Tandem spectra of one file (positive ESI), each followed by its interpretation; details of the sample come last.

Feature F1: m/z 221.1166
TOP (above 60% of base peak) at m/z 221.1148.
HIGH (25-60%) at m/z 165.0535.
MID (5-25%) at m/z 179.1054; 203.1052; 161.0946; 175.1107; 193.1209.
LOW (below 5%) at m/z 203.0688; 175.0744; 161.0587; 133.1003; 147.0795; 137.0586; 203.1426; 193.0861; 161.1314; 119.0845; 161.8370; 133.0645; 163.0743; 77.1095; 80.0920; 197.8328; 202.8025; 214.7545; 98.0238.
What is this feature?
Ion formula C13H17O3+; adduct and structure open. Estimated probability 1.00. Retention time: 14.9 min.
Peak assignments: 119.0845 = C9H11+ | 133.0645 = C9H9O+ (C4H8O2 lost) | 133.1003 = C10H13+ (C3H4O3 lost) | 137.0586 = C8H9O2+ (C5H8O lost) | 147.0795 = C10H11O+ (C3H6O2 lost) | 161.0587 = C10H9O2+ (C3H8O lost) | 161.0946 = C11H13O+ (C2H4O2 lost) | 163.0743 = C10H11O2+ (C3H6O lost) | 165.0535 = C9H9O3+ (C4H8 lost) | 175.0744 = C11H11O2+ (C2H6O lost) | 175.1107 = C12H15O+ (CH2O2 lost) | 179.1054 = C11H15O2+ (C2H2O lost) | 193.1209 = C12H17O2+ (CO lost) | 203.1052 = C13H15O2+ (H2O lost) | 221.1148 = precursor

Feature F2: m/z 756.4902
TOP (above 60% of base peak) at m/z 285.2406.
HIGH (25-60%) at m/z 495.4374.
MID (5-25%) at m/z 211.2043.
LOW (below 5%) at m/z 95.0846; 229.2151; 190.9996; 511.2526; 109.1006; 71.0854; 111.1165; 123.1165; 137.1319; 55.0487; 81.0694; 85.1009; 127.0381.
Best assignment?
[M+NH4]+ of SQDG 14:0_14:0, C37H70O12S (rule-based lipid annotation). Retention time: 12.9 min.
Peak assignments: 211.2043 = C14H27O+ | 285.2406 = C17H33O3+ | 495.4374 = C31H59O4+

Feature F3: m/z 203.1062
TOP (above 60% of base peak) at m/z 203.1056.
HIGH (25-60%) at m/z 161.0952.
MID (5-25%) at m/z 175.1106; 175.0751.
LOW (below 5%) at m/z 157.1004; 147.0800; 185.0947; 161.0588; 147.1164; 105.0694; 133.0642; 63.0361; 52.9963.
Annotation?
Ion formula C13H15O2+; adduct and structure open. Estimated probability 1.00. Retention time: 15.1 min.
Peak assignments: 147.0800 = C10H11O+ (C3H4O lost) | 147.1164 = C11H15+ (C2O2 lost) | 157.1004 = C12H13+ (CH2O2 lost) | 161.0588 = C10H9O2+ (C3H6 lost) | 161.0952 = C11H13O+ (C2H2O lost) | 175.0751 = C11H11O2+ (C2H4 lost) | 175.1106 = C12H15O+ (CO lost) | 185.0947 = C13H13O+ (H2O lost) | 203.1056 = precursor

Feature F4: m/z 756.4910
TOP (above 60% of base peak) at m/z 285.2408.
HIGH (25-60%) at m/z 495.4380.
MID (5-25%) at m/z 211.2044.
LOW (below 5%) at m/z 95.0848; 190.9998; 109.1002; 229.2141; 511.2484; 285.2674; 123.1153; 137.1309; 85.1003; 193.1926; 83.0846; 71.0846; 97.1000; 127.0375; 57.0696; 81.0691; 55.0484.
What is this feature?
Head-group and chain ions give sulfoquinovosyldiacylglycerol: SQDG 14:0_14:0, C37H70O12S, [M+NH4]+. Retention time: 12.8 min.
Peak assignments: 211.2044 = C14H27O+ | 285.2408 = C17H33O3+ | 495.4380 = C31H59O4+

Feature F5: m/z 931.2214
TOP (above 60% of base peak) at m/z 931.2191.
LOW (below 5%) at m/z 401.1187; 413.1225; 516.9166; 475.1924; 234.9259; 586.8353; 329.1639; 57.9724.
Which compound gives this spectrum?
Unassigned. Retention time: 13.1 min.

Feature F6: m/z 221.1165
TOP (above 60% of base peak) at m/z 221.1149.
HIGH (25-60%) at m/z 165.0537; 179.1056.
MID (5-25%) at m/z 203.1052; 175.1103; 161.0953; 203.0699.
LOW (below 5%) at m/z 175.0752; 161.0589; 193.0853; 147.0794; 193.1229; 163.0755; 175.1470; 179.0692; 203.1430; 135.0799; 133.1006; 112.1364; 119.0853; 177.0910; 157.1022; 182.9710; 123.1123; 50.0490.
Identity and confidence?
Ion formula C13H17O3+; adduct and structure open. Estimated probability 1.00. Retention time: 14.5 min.
Peak assignments: 119.0853 = C9H11+ | 133.1006 = C10H13+ (C3H4O3 lost) | 135.0799 = C9H11O+ (C4H6O2 lost) | 147.0794 = C10H11O+ (C3H6O2 lost) | 161.0589 = C10H9O2+ (C3H8O lost) | 161.0953 = C11H13O+ (C2H4O2 lost) | 165.0537 = C9H9O3+ (C4H8 lost) | 175.0752 = C11H11O2+ (C2H6O lost) | 175.1103 = C12H15O+ (CH2O2 lost) | 179.0692 = C10H11O3+ (C3H6 lost) | 179.1056 = C11H15O2+ (C2H2O lost) | 193.0853 = C11H13O3+ (C2H4 lost) | 203.1052 = C13H15O2+ (H2O lost) | 221.1149 = precursor

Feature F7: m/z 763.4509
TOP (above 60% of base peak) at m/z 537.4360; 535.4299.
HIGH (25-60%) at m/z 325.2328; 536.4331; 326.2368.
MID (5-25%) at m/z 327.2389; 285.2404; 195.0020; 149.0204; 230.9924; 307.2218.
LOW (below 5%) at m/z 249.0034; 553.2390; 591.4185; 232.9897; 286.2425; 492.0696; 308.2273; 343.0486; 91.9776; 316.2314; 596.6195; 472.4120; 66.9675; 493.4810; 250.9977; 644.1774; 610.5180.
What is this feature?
Unassigned. Retention time: 12.9 min.

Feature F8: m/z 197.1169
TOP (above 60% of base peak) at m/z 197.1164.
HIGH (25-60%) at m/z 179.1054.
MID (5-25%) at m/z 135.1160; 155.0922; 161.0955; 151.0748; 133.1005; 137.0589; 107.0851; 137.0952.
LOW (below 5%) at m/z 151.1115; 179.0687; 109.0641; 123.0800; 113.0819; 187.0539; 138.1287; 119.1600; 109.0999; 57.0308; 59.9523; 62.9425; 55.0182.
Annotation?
[M+H]+ of C11H16O3. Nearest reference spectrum Loliolide, CC1(C)CC(O)CC2(C)OC(=O)C=C12; the fit is partial, so an isomer is as likely. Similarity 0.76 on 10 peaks. Retention time: 15.1 min.
Peak assignments: 107.0851 = C8H11+ (C3H6O3 lost) | 109.0641 = C7H9O+ (C4H8O2 lost) | 109.0999 = C8H13+ (C3H4O3 lost) | 123.0800 = C8H11O+ (C3H6O2 lost) | 133.1005 = C10H13+ (CH2O2 + H2O lost) | 135.1160 = C10H15+ (CH2O3 lost) | 137.0589 = C8H9O2+ (C3H8O lost) | 137.0952 = C9H13O+ (C2H4O2 lost) | 151.0748 = C9H11O2+ (C2H6O lost) | 151.1115 = C10H15O+ (CH2O2 lost) | 161.0955 = C11H13O+ (2 H2O lost) | 179.1054 = C11H15O2+ (H2O lost) | 197.1164 = precursor

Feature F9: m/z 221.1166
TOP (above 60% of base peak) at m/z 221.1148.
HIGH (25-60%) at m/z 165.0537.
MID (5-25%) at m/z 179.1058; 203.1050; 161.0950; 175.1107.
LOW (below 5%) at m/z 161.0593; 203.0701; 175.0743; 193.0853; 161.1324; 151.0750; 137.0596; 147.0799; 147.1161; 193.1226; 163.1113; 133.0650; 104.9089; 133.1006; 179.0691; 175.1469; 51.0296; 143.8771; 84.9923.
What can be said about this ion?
Ion formula C13H17O3+; adduct and structure open. Estimated probability 1.00. Retention time: 14.5 min.
Peak assignments: 84.9923 = C3HO3+ | 133.1006 = C10H13+ (C3H4O3 lost) | 137.0596 = C8H9O2+ (C5H8O lost) | 147.0799 = C10H11O+ (C3H6O2 lost) | 147.1161 = C11H15+ (C2H2O3 lost) | 151.0750 = C9H11O2+ (C4H6O lost) | 161.0593 = C10H9O2+ (C3H8O lost) | 161.0950 = C11H13O+ (C2H4O2 lost) | 163.1113 = C11H15O+ (C2H2O2 lost) | 165.0537 = C9H9O3+ (C4H8 lost) | 175.0743 = C11H11O2+ (C2H6O lost) | 175.1107 = C12H15O+ (CH2O2 lost) | 179.0691 = C10H11O3+ (C3H6 lost) | 179.1058 = C11H15O2+ (C2H2O lost) | 193.0853 = C11H13O3+ (C2H4 lost) | 203.1050 = C13H15O2+ (H2O lost) | 221.1148 = precursor

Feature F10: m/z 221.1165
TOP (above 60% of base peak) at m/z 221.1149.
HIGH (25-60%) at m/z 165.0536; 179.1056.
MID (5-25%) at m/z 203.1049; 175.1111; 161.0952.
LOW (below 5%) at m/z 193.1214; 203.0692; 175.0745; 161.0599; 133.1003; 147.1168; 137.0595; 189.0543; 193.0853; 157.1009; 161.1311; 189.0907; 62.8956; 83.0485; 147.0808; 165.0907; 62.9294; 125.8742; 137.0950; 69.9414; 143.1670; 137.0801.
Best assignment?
Ion formula C13H17O3+; adduct and structure open. Estimated probability 1.00. Retention time: 15.0 min.
Peak assignments: 83.0485 = C5H7O+ | 133.1003 = C10H13+ (C3H4O3 lost) | 137.0595 = C8H9O2+ (C5H8O lost) | 137.0950 = C9H13O+ (C4H4O2 lost) | 147.1168 = C11H15+ (C2H2O3 lost) | 157.1009 = C12H13+ (CH2O2 + H2O lost) | 161.0952 = C11H13O+ (C2H4O2 lost) | 165.0536 = C9H9O3+ (C4H8 lost) | 165.0907 = C10H13O2+ (C3H4O lost) | 175.0745 = C11H11O2+ (C2H6O lost) | 175.1111 = C12H15O+ (CH2O2 lost) | 179.1056 = C11H15O2+ (C2H2O lost) | 189.0907 = C12H13O2+ (CH4O lost) | 193.0853 = C11H13O3+ (C2H4 lost) | 193.1214 = C12H17O2+ (CO lost) | 203.1049 = C13H15O2+ (H2O lost) | 221.1149 = precursor

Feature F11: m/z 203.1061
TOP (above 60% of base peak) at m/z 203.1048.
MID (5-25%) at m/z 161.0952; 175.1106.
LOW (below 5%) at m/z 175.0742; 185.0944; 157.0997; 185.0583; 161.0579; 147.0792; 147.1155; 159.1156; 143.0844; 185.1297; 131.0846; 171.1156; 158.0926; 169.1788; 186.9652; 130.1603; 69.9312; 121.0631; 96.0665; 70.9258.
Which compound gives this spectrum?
Ion formula C13H15O2+; adduct and structure open. Estimated probability 1.00. Retention time: 15.0 min.
Peak assignments: 131.0846 = C10H11+ (C3H4O2 lost) | 143.0844 = C11H11+ (C2H4O2 lost) | 147.0792 = C10H11O+ (C3H4O lost) | 147.1155 = C11H15+ (C2O2 lost) | 157.0997 = C12H13+ (CH2O2 lost) | 159.1156 = C12H15+ (CO2 lost) | 161.0579 = C10H9O2+ (C3H6 lost) | 161.0952 = C11H13O+ (C2H2O lost) | 175.0742 = C11H11O2+ (C2H4 lost) | 175.1106 = C12H15O+ (CO lost) | 185.0944 = C13H13O+ (H2O lost) | 203.1048 = precursor

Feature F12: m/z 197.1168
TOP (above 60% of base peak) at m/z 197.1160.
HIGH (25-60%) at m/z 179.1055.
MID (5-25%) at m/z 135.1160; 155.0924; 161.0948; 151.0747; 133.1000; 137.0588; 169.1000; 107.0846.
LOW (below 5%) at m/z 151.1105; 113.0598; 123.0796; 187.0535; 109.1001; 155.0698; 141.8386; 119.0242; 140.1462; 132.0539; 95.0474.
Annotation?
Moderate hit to Loliolide, CC1(C)CC(O)CC2(C)OC(=O)C=C12; C11H16O3 as [M+H]+. The formula is firmer than the structure. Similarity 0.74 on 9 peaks. Retention time: 15.1 min.
Peak assignments: 107.0846 = C8H11+ (C3H6O3 lost) | 109.1001 = C8H13+ (C3H4O3 lost) | 113.0598 = C6H9O2+ (C5H8O lost) | 123.0796 = C8H11O+ (C3H6O2 lost) | 133.1000 = C10H13+ (CH2O2 + H2O lost) | 135.1160 = C10H15+ (CH2O3 lost) | 137.0588 = C8H9O2+ (C3H8O lost) | 151.0747 = C9H11O2+ (C2H6O lost) | 151.1105 = C10H15O+ (CH2O2 lost) | 161.0948 = C11H13O+ (2 H2O lost) | 179.1055 = C11H15O2+ (H2O lost) | 197.1160 = precursor

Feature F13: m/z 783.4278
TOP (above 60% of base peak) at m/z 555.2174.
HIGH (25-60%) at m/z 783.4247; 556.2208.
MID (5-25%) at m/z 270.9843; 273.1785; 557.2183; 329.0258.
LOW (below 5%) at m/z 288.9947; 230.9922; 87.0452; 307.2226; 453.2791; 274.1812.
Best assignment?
No annotation. Retention time: 12.8 min.

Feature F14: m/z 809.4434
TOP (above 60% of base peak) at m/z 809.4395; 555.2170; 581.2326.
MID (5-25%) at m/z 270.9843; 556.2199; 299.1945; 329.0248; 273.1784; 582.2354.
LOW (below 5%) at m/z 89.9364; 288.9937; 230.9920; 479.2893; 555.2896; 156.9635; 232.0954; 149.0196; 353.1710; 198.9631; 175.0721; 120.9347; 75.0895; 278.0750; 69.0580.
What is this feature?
Unknown. Retention time: 13.4 min.

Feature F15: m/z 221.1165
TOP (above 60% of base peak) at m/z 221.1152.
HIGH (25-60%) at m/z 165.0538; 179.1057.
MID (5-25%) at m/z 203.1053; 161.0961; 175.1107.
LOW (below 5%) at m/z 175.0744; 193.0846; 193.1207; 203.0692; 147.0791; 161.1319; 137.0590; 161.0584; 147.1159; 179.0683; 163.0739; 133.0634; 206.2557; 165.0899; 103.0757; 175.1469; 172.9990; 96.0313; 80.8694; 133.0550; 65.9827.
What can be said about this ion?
Ion formula C13H17O3+; adduct and structure open. Estimated probability 1.00. Retention time: 14.7 min.
Peak assignments: 103.0757 = C5H11O2+ | 133.0634 = C9H9O+ (C4H8O2 lost) | 137.0590 = C8H9O2+ (C5H8O lost) | 147.0791 = C10H11O+ (C3H6O2 lost) | 147.1159 = C11H15+ (C2H2O3 lost) | 161.0584 = C10H9O2+ (C3H8O lost) | 161.0961 = C11H13O+ (C2H4O2 lost) | 163.0739 = C10H11O2+ (C3H6O lost) | 165.0538 = C9H9O3+ (C4H8 lost) | 165.0899 = C10H13O2+ (C3H4O lost) | 175.0744 = C11H11O2+ (C2H6O lost) | 175.1107 = C12H15O+ (CH2O2 lost) | 179.0683 = C10H11O3+ (C3H6 lost) | 179.1057 = C11H15O2+ (C2H2O lost) | 193.0846 = C11H13O3+ (C2H4 lost) | 193.1207 = C12H17O2+ (CO lost) | 203.1053 = C13H15O2+ (H2O lost) | 221.1152 = precursor

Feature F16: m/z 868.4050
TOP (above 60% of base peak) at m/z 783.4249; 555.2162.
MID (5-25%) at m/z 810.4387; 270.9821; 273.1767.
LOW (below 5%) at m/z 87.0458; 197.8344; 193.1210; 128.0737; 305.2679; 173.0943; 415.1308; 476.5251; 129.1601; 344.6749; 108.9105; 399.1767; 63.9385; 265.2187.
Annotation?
No annotation. Retention time: 12.9 min.

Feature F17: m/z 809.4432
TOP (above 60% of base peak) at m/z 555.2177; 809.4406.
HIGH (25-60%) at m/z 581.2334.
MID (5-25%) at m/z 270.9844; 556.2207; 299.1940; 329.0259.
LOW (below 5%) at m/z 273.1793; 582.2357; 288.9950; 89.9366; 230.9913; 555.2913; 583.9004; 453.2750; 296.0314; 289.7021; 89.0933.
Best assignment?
Not annotated. Retention time: 12.8 min.

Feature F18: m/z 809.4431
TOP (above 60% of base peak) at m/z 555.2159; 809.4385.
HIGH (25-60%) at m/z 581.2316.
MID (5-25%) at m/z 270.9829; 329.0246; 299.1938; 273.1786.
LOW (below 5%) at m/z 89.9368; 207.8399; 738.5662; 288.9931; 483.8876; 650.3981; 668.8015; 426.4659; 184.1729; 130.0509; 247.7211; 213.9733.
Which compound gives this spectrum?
No confident match or formula. Retention time: 13.2 min.

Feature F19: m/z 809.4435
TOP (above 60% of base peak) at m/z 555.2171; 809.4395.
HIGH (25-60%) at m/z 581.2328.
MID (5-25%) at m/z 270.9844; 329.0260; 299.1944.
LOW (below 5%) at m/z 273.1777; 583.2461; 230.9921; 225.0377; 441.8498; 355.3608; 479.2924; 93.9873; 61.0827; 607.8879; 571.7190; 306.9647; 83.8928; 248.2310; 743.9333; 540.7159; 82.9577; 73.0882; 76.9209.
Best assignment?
No annotation. Retention time: 13.2 min.

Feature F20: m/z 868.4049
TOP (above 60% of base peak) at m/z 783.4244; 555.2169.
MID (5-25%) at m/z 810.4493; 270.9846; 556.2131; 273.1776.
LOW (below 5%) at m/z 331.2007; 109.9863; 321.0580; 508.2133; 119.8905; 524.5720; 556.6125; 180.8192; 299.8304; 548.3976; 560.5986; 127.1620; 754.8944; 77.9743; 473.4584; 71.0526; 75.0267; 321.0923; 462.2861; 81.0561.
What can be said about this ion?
Unassigned. Retention time: 13.0 min.

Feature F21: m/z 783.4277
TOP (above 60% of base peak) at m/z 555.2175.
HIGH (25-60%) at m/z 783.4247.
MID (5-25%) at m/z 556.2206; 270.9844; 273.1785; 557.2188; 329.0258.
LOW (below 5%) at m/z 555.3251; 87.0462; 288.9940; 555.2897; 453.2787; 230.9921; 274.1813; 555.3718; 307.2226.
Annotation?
Unknown. Retention time: 13.0 min.

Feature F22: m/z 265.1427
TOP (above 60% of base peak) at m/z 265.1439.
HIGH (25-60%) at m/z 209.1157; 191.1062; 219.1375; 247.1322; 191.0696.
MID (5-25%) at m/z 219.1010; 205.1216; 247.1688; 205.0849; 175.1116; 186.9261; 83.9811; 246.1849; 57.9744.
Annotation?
Ion formula C15H21O4+; adduct and structure open. Estimated probability 1.00. Retention time: 15.1 min.
Peak assignments: 175.1116 = C12H15O+ (C3H6O3 lost) | 191.0696 = C11H11O3+ (C4H10O lost) | 191.1062 = C12H15O2+ (C3H6O2 lost) | 205.0849 = C12H13O3+ (C3H8O lost) | 205.1216 = C13H17O2+ (C2H4O2 lost) | 209.1157 = C12H17O3+ (C3H4O lost) | 219.1010 = C13H15O3+ (C2H6O lost) | 219.1375 = C14H19O2+ (CH2O2 lost) | 247.1322 = C15H19O3+ (H2O lost) | 265.1439 = precursor

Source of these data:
Mass spectrometer: LTQ Orbitrap Elite
Run type: pooled QC
Title: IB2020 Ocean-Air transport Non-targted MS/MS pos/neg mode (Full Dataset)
